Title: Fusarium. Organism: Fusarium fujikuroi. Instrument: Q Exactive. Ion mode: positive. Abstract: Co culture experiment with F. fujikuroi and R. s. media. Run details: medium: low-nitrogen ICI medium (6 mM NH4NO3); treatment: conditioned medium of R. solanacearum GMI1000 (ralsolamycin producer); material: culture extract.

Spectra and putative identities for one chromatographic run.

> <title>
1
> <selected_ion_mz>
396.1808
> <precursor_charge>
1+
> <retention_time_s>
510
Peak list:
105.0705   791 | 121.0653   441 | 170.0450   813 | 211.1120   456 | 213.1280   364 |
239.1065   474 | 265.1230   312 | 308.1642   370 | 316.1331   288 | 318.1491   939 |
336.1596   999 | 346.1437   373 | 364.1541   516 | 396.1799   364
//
The ion is C23H26NO5+.
Annotated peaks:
  105.0705 = C8H9+
  170.0450 = C7H8NO4+
  211.1120 = C15H15O+
  213.1280 = C15H17O+
  239.1065 = C16H15O2+
  265.1230 = C18H17O2+
  308.1642 = C20H22NO2+
  316.1331 = C21H18NO2+
  318.1491 = C21H20NO2+
  336.1596 = C21H22NO3+
  346.1437 = C22H20NO3+
  364.1541 = C22H22NO4+
  396.1799 = C23H26NO5+ precursor

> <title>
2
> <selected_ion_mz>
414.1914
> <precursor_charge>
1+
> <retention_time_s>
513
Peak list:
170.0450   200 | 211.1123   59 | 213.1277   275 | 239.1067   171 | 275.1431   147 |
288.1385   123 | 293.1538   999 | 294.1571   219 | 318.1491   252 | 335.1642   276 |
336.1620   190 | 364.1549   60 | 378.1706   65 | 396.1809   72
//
The ion is C23H28NO6+.
Annotated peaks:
  170.0450 = C7H8NO4+
  211.1123 = C15H15O+
  213.1277 = C15H17O+
  239.1067 = C16H15O2+
  275.1431 = C20H19O+
  288.1385 = C20H18NO+
  293.1538 = C20H21O2+
  318.1491 = C21H20NO2+
  335.1642 = C22H23O3+
  336.1620 = C21H22NO3+
  364.1549 = C22H22NO4+
  378.1706 = C23H24NO4+
  396.1809 = C23H26NO5+

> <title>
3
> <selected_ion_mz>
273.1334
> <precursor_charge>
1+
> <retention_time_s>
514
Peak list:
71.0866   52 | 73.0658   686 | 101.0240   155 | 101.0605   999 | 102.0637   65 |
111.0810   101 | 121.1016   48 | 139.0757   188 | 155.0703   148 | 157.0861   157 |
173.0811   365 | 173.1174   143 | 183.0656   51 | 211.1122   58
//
The ion is C13H21O6+. Another ion of the same compound would help confirm this.
Annotated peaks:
  71.0866 = C5H11+
  73.0658 = C4H9O+
  101.0240 = C4H5O3+
  101.0605 = C5H9O2+
  111.0810 = C7H11O+
  121.1016 = C9H13+
  139.0757 = C8H11O2+
  155.0703 = C8H11O3+
  157.0861 = C8H13O3+
  173.0811 = C8H13O4+
  173.1174 = C9H17O3+
  183.0656 = C9H11O4+

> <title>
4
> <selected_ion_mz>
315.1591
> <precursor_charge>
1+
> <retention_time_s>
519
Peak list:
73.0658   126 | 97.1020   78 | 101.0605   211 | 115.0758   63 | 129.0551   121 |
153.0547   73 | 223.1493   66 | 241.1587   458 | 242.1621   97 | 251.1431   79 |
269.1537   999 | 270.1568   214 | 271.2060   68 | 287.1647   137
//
The ion is C19H23O4+.
Annotated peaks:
  73.0658 = C4H9O+
  97.1020 = C7H13+
  101.0605 = C5H9O2+
  115.0758 = C6H11O2+
  129.0551 = C6H9O3+
  153.0547 = C8H9O3+
  223.1493 = C17H19+
  241.1587 = C17H21O+
  251.1431 = C18H19O+
  269.1537 = C18H21O2+
  287.1647 = C18H23O3+

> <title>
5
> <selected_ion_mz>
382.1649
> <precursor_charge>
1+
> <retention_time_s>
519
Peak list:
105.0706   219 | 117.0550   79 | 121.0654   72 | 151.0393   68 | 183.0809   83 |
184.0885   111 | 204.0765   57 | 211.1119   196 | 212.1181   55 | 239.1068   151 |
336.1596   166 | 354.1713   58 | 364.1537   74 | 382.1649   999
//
Ion formula probably C22H24NO5+.
Annotated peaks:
  105.0706 = C8H9+
  117.0550 = C5H9O3+
  151.0393 = C8H7O3+
  183.0809 = C13H11O+
  184.0885 = C13H12O+•
  211.1119 = C15H15O+
  239.1068 = C16H15O2+
  336.1596 = C21H22NO3+
  354.1713 = C21H24NO4+
  364.1537 = C22H22NO4+
  382.1649 = C22H24NO5+ precursor

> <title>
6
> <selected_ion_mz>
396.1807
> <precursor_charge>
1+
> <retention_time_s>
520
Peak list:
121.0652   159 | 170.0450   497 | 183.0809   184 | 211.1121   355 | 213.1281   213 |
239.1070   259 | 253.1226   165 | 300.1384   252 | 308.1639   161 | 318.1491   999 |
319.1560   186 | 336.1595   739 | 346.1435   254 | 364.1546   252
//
C23H26NO5+; most likely C23H25NO5 as [M+H]+. No structure assigned.
Annotated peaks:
  170.0450 = C7H8NO4+
  183.0809 = C13H11O+
  211.1121 = C15H15O+
  213.1281 = C15H17O+
  239.1070 = C16H15O2+
  253.1226 = C17H17O2+
  300.1384 = C21H18NO+
  308.1639 = C20H22NO2+
  318.1491 = C21H20NO2+
  319.1560 = C18H23O5+
  336.1595 = C21H22NO3+
  346.1435 = C22H20NO3+
  364.1546 = C22H22NO4+

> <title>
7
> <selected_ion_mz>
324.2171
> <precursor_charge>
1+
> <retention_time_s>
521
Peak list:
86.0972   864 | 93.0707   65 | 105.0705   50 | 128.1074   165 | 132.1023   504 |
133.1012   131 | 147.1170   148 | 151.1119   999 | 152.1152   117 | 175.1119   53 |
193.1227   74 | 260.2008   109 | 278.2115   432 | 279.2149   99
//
Putatively JA-L-Ile (C18H29NO4, [M+H]+): C(C=CCC)C1C(=O)CCC1CC(=O)NC(C(=O)O)C(C)CC Isomers are not excluded. Class: Carboxylic acids and derivatives.
Annotated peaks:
  86.0972 = C5H12N+
  93.0707 = C7H9+
  105.0705 = C8H9+
  128.1074 = C7H14NO+
  132.1023 = C6H14NO2+
  133.1012 = C10H13+
  147.1170 = C11H15+
  151.1119 = C10H15O+
  175.1119 = C12H15O+
  193.1227 = C12H17O2+
  260.2008 = C17H26NO+
  278.2115 = C17H28NO2+

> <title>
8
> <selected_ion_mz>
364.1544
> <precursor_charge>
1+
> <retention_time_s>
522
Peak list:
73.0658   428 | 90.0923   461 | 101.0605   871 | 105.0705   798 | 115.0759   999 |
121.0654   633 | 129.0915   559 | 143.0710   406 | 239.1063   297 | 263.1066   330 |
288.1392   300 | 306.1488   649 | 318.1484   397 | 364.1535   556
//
Ion formula probably C22H22NO4+.
Annotated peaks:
  73.0658 = C4H9O+
  90.0923 = C4H12NO+
  101.0605 = C5H9O2+
  105.0705 = C8H9+
  115.0759 = C6H11O2+
  129.0915 = C7H13O2+
  143.0710 = C7H11O3+
  239.1063 = C16H15O2+
  263.1066 = C18H15O2+
  288.1392 = C20H18NO+
  306.1488 = C20H20NO2+
  318.1484 = C21H20NO2+
  364.1535 = C22H22NO4+ precursor

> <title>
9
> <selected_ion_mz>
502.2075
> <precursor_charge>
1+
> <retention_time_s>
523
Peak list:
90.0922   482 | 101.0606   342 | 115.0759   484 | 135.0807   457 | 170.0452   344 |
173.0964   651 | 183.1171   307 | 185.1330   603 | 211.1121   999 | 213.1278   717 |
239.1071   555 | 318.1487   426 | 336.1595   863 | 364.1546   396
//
C26H32NO9+; most likely C26H31NO9 as [M+H]+. No structure assigned.
Annotated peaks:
  90.0922 = C4H12NO+
  101.0606 = C5H9O2+
  115.0759 = C6H11O2+
  170.0452 = C7H8NO4+
  173.0964 = C12H13O+
  183.1171 = C14H15+
  185.1330 = C14H17+
  211.1121 = C15H15O+
  213.1278 = C15H17O+
  239.1071 = C16H15O2+
  318.1487 = C21H20NO2+
  336.1595 = C21H22NO3+
  364.1546 = C22H22NO4+

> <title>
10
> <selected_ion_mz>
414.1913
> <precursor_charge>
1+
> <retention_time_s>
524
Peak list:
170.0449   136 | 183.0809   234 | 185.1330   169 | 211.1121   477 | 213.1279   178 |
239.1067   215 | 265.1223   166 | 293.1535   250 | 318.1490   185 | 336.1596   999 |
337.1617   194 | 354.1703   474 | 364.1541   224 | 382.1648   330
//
C23H28NO6+; most likely C23H27NO6 as [M+H]+. No structure assigned.
Annotated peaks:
  170.0449 = C7H8NO4+
  183.0809 = C13H11O+
  185.1330 = C14H17+
  211.1121 = C15H15O+
  213.1279 = C15H17O+
  239.1067 = C16H15O2+
  265.1223 = C18H17O2+
  293.1535 = C20H21O2+
  318.1490 = C21H20NO2+
  336.1596 = C21H22NO3+
  354.1703 = C21H24NO4+
  364.1541 = C22H22NO4+
  382.1648 = C22H24NO5+

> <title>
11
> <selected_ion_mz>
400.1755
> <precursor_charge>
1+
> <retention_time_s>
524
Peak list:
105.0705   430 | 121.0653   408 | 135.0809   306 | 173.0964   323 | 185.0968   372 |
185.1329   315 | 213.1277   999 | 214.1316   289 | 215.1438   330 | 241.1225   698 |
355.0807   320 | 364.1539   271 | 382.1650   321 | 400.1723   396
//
C22H26NO6+; most likely C22H25NO6 as [M+H]+. No structure assigned.
Annotated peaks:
  105.0705 = C8H9+
  173.0964 = C12H13O+
  185.0968 = C13H13O+
  185.1329 = C14H17+
  213.1277 = C15H17O+
  215.1438 = C15H19O+
  241.1225 = C16H17O2+
  364.1539 = C22H22NO4+
  382.1650 = C22H24NO5+
  400.1723 = C22H26NO6+ precursor

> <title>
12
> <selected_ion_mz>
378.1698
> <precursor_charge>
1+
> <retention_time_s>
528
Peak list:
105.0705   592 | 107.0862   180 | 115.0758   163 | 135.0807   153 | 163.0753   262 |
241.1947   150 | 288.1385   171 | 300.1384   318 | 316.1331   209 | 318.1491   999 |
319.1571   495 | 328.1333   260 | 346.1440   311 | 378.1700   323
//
Ion formula probably C23H24NO4+.
Annotated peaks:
  105.0705 = C8H9+
  107.0862 = C8H11+
  115.0758 = C6H11O2+
  163.0753 = C10H11O2+
  288.1385 = C20H18NO+
  300.1384 = C21H18NO+
  316.1331 = C21H18NO2+
  318.1491 = C21H20NO2+
  319.1571 = C21H21NO2+•
  328.1333 = C22H18NO2+
  346.1440 = C22H20NO3+
  378.1700 = C23H24NO4+ precursor

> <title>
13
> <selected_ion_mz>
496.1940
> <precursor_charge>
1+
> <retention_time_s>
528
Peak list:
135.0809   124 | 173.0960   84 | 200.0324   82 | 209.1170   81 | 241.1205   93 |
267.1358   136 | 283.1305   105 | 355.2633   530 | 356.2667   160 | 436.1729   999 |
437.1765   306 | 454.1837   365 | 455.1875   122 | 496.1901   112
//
C25H31NNaO8+; most likely C25H31NO8 as [M+Na]+. No structure assigned.
Annotated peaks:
  173.0960 = C12H13O+
  200.0324 = C9H7NNaO3+
  209.1170 = C12H17O3+
  241.1205 = C14H18NaO2+
  267.1358 = C16H20NaO2+
  283.1305 = C16H20NaO3+
  436.1729 = C23H27NNaO6+
  454.1837 = C23H29NNaO7+
  496.1901 = C25H31NNaO8+ precursor

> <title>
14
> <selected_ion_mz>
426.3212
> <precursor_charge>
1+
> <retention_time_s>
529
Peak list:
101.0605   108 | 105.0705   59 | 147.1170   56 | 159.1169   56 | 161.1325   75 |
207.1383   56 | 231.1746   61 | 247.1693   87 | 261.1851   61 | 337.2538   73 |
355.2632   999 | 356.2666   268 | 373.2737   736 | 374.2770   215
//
Formula C24H40O5, ion [M+NH4]+. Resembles cholic acid (CC(CCC(=O)O)C1CCC2C3C(O)CC4CC(O)CCC4(C)C3CC(O)C12C) but not peak for peak; possibly an isomer. Class: Steroids and steroid derivatives.
Annotated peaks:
  101.0605 = C5H9O2+
  105.0705 = C8H9+
  147.1170 = C11H15+
  159.1169 = C12H15+
  161.1325 = C12H17+
  337.2538 = C24H33O+
  355.2632 = C24H35O2+
  373.2737 = C24H37O3+

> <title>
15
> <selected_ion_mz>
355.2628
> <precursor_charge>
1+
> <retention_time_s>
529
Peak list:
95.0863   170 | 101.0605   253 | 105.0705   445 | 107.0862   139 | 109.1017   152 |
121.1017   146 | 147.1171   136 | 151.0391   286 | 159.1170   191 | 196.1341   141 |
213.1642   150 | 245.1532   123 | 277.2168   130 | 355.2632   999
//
The ion is C24H35O2+.
Annotated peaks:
  95.0863 = C7H11+
  101.0605 = C5H9O2+
  105.0705 = C8H9+
  107.0862 = C8H11+
  109.1017 = C8H13+
  121.1017 = C9H13+
  147.1171 = C11H15+
  159.1170 = C12H15+
  213.1642 = C16H21+
  245.1532 = C16H21O2+
  277.2168 = C18H29O2+
  355.2632 = C24H35O2+ precursor

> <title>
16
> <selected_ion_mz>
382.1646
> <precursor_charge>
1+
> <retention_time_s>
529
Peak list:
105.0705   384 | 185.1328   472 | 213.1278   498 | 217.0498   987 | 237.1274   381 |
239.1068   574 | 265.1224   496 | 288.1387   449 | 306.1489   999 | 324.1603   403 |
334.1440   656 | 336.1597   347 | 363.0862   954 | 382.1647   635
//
The ion is C22H24NO5+.
Annotated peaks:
  105.0705 = C8H9+
  185.1328 = C14H17+
  213.1278 = C15H17O+
  217.0498 = C12H9O4+
  237.1274 = C17H17O+
  239.1068 = C16H15O2+
  265.1224 = C18H17O2+
  288.1387 = C20H18NO+
  306.1489 = C20H20NO2+
  324.1603 = C20H22NO3+
  334.1440 = C21H20NO3+
  336.1597 = C21H22NO3+
  382.1647 = C22H24NO5+ precursor

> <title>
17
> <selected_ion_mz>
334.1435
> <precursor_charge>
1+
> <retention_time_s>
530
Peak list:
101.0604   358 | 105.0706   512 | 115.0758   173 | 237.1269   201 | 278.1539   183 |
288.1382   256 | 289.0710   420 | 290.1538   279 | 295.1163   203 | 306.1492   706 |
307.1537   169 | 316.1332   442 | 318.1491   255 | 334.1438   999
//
The ion is C21H20NO3+.
Annotated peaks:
  101.0604 = C5H9O2+
  105.0706 = C8H9+
  115.0758 = C6H11O2+
  237.1269 = C17H17O+
  278.1539 = C19H20NO+
  288.1382 = C20H18NO+
  290.1538 = C20H20NO+
  306.1492 = C20H20NO2+
  316.1332 = C21H18NO2+
  334.1438 = C21H20NO3+ precursor

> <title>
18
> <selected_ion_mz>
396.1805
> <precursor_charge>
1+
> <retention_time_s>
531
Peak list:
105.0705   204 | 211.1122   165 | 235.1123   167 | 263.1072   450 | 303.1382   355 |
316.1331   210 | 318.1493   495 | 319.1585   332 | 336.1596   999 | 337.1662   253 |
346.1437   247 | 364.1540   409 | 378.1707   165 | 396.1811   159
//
C23H26NO5+; most likely C23H25NO5 as [M+H]+. No structure assigned.
Annotated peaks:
  105.0705 = C8H9+
  211.1122 = C15H15O+
  235.1123 = C17H15O+
  263.1072 = C18H15O2+
  303.1382 = C21H19O2+
  316.1331 = C21H18NO2+
  318.1493 = C21H20NO2+
  319.1585 = C21H21NO2+•
  336.1596 = C21H22NO3+
  346.1437 = C22H20NO3+
  364.1540 = C22H22NO4+
  378.1707 = C23H24NO4+
  396.1811 = C23H26NO5+ precursor

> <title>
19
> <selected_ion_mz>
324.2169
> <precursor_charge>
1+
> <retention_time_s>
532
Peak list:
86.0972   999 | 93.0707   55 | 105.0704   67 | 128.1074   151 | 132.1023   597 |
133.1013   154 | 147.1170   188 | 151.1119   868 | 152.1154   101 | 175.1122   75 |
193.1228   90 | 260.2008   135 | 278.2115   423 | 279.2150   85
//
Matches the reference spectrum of JA-L-Ile. Formula C18H29NO4, ion [M+H]+, structure CCC=CCC1C(=O)CCC1CC(=O)NC(C(=O)O)C(C)CC. Regioisomers cannot be ruled out by MS2. Class: Organic acids and derivatives > Carboxylic acids and derivatives.
Annotated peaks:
  86.0972 = C5H12N+
  93.0707 = C7H9+
  105.0704 = C8H9+
  128.1074 = C7H14NO+
  132.1023 = C6H14NO2+
  133.1013 = C10H13+
  147.1170 = C11H15+
  151.1119 = C10H15O+
  175.1122 = C12H15O+
  193.1228 = C12H17O2+
  260.2008 = C17H26NO+
  278.2115 = C17H28NO2+

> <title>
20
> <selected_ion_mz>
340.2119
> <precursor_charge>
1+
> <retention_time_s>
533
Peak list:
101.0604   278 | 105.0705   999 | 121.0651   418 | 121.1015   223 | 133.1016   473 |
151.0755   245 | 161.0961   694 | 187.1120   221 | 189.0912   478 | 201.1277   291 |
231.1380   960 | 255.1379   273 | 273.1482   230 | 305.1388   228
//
C18H30NO5+; most likely C18H26O5 as [M+NH4]+. No structure assigned.
Annotated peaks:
  101.0604 = C5H9O2+
  105.0705 = C8H9+
  121.1015 = C9H13+
  133.1016 = C10H13+
  151.0755 = C9H11O2+
  161.0961 = C11H13O+
  187.1120 = C13H15O+
  231.1380 = C15H19O2+
  255.1379 = C17H19O2+
  273.1482 = C17H21O3+

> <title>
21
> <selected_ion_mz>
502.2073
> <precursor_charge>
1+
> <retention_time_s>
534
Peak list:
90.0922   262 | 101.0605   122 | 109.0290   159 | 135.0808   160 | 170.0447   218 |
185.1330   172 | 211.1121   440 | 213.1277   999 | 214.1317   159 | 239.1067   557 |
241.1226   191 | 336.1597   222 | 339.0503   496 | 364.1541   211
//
C26H32NO9+; most likely C26H31NO9 as [M+H]+. No structure assigned.
Annotated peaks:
  90.0922 = C4H12NO+
  101.0605 = C5H9O2+
  109.0290 = C6H5O2+
  170.0447 = C7H8NO4+
  185.1330 = C14H17+
  211.1121 = C15H15O+
  213.1277 = C15H17O+
  239.1067 = C16H15O2+
  241.1226 = C16H17O2+
  336.1597 = C21H22NO3+
  364.1541 = C22H22NO4+

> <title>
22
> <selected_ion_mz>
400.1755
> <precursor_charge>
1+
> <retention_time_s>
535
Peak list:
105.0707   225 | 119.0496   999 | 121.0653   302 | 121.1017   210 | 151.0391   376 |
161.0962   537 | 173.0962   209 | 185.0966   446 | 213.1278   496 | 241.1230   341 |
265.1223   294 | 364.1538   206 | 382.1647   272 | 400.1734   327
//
The ion is C22H26NO6+.
Annotated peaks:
  105.0707 = C8H9+
  119.0496 = C8H7O+
  121.1017 = C9H13+
  151.0391 = C8H7O3+
  161.0962 = C11H13O+
  173.0962 = C12H13O+
  185.0966 = C13H13O+
  213.1278 = C15H17O+
  241.1230 = C16H17O2+
  265.1223 = C18H17O2+
  364.1538 = C22H22NO4+
  382.1647 = C22H24NO5+
  400.1734 = C22H26NO6+ precursor

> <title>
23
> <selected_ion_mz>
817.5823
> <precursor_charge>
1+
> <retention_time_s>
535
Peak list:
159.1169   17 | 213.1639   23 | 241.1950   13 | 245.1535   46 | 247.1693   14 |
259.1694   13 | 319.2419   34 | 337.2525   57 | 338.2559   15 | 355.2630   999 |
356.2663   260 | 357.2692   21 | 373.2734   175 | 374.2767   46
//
The ion is C48H81O10+. Likely class: Steroids and steroid derivatives.
Annotated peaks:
  245.1535 = C16H21O2+
  337.2525 = C24H33O+
  355.2630 = C24H35O2+
  373.2734 = C24H37O3+
Candidates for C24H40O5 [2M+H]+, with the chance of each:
  0.30 cholic acid, CC(CCC(=O)O)C1CCC2C3C(O)CC4CC(O)CCC4(C)C3CC(O)C12C
  0.70 none of these

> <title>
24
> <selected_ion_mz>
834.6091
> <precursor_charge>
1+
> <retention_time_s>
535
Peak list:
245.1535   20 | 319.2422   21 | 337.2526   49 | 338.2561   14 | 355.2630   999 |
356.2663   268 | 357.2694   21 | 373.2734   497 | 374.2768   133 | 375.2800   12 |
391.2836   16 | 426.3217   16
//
The ion is C48H84NO10+. Likely class: Steroids and steroid derivatives.
Annotated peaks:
  337.2526 = C24H33O+
  355.2630 = C24H35O2+
  373.2734 = C24H37O3+

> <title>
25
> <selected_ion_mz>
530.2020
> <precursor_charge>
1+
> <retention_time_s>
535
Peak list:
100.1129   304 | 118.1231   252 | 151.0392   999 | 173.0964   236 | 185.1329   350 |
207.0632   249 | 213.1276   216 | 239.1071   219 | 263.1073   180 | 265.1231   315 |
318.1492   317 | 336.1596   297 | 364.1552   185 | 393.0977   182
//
C27H32NO10+; most likely C27H31NO10 as [M+H]+. No structure assigned.
Annotated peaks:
  100.1129 = C6H14N+
  118.1231 = C6H16NO+
  151.0392 = C8H7O3+
  173.0964 = C12H13O+
  185.1329 = C14H17+
  213.1276 = C15H17O+
  239.1071 = C16H15O2+
  263.1073 = C18H15O2+
  265.1231 = C18H17O2+
  318.1492 = C21H20NO2+
  336.1596 = C21H22NO3+
  364.1552 = C22H22NO4+

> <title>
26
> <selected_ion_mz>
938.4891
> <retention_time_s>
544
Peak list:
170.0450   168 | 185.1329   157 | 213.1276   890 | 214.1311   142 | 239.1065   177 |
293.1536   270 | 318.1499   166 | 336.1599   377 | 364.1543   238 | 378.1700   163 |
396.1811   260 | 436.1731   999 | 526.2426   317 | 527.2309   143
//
Not annotated.

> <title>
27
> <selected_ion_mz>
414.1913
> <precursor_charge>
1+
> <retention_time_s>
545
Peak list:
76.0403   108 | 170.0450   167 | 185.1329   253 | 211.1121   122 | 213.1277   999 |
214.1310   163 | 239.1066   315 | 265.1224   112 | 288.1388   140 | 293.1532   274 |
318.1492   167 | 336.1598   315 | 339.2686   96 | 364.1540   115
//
The ion is C23H28NO6+.
Annotated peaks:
  76.0403 = C2H6NO2+
  170.0450 = C7H8NO4+
  185.1329 = C14H17+
  211.1121 = C15H15O+
  213.1277 = C15H17O+
  239.1066 = C16H15O2+
  265.1224 = C18H17O2+
  288.1388 = C20H18NO+
  293.1532 = C20H21O2+
  318.1492 = C21H20NO2+
  336.1598 = C21H22NO3+
  364.1540 = C22H22NO4+

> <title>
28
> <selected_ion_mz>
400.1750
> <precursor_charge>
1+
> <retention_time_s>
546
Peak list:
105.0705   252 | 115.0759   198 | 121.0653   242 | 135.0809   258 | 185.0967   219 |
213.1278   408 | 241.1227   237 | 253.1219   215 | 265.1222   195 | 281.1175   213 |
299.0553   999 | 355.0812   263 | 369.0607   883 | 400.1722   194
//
The ion is C22H26NO6+.
Annotated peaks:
  105.0705 = C8H9+
  115.0759 = C6H11O2+
  185.0967 = C13H13O+
  213.1278 = C15H17O+
  241.1227 = C16H17O2+
  253.1219 = C17H17O2+
  265.1222 = C18H17O2+
  281.1175 = C18H17O3+
  299.0553 = C16H11O6+
  400.1722 = C22H26NO6+ precursor

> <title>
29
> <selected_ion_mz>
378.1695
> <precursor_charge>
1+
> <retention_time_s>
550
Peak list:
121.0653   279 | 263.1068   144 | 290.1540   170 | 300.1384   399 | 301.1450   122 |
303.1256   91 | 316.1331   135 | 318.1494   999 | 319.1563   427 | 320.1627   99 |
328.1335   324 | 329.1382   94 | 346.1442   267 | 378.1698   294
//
Ion formula probably C23H24NO4+.
Annotated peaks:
  263.1068 = C18H15O2+
  290.1540 = C20H20NO+
  300.1384 = C21H18NO+
  301.1450 = C18H21O4+
  316.1331 = C21H18NO2+
  318.1494 = C21H20NO2+
  319.1563 = C21H21NO2+•
  328.1335 = C22H18NO2+
  346.1442 = C22H20NO3+
  378.1698 = C23H24NO4+ precursor

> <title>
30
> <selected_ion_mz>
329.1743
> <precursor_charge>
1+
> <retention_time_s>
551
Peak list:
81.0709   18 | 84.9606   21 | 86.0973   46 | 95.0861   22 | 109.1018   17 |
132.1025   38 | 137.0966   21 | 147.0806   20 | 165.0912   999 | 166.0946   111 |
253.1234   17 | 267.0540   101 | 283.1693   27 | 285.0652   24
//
The ion is C20H25O4+.
Annotated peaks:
  165.0912 = C10H13O2+

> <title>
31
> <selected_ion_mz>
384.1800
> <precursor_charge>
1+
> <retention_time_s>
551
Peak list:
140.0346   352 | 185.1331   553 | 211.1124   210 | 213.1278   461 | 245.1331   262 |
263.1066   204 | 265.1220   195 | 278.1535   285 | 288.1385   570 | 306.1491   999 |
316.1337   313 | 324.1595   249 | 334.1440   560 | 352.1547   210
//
C22H26NO5+; most likely C22H25NO5 as [M+H]+. No structure assigned.
Annotated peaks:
  140.0346 = C6H6NO3+
  185.1331 = C14H17+
  211.1124 = C15H15O+
  213.1278 = C15H17O+
  245.1331 = C19H17+
  263.1066 = C18H15O2+
  265.1220 = C18H17O2+
  278.1535 = C19H20NO+
  288.1385 = C20H18NO+
  306.1491 = C20H20NO2+
  316.1337 = C21H18NO2+
  324.1595 = C20H22NO3+
  334.1440 = C21H20NO3+
  352.1547 = C21H22NO4+

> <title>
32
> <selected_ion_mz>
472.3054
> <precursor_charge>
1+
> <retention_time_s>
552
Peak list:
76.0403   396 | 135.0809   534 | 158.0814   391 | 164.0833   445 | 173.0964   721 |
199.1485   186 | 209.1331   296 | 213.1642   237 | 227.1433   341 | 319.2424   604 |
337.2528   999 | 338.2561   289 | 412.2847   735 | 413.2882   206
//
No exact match. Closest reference: glycocholic acid, CC(CCC(=O)NCC(=O)O)C1CCC2C3C(O)CC4CC(O)CCC4(C)C3CC(O)C12C ([M+H-2H2O]+ 430.2952), shifted by +42.0106 (+C2H2O). That gives C28H42NO5+. Treat the relationship as a lead only.
Annotated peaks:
  76.0403 = C2H6NO2+
  158.0814 = C7H12NO3+
  173.0964 = C12H13O+
  199.1485 = C15H19+
  209.1331 = C16H17+
  213.1642 = C16H21+
  227.1433 = C16H19O+
  319.2424 = C24H31+
  337.2528 = C24H33O+
  412.2847 = C26H38NO3+

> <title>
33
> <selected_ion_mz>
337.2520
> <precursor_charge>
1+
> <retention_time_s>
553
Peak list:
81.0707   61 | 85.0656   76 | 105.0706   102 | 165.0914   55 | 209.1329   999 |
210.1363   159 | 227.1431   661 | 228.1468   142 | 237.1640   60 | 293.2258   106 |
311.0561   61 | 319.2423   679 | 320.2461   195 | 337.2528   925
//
Ion formula probably C24H33O+.
Annotated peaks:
  81.0707 = C6H9+
  85.0656 = C5H9O+
  105.0706 = C8H9+
  209.1329 = C16H17+
  227.1431 = C16H19O+
  237.1640 = C18H21+
  293.2258 = C22H29+
  319.2423 = C24H31+
  337.2528 = C24H33O+ precursor
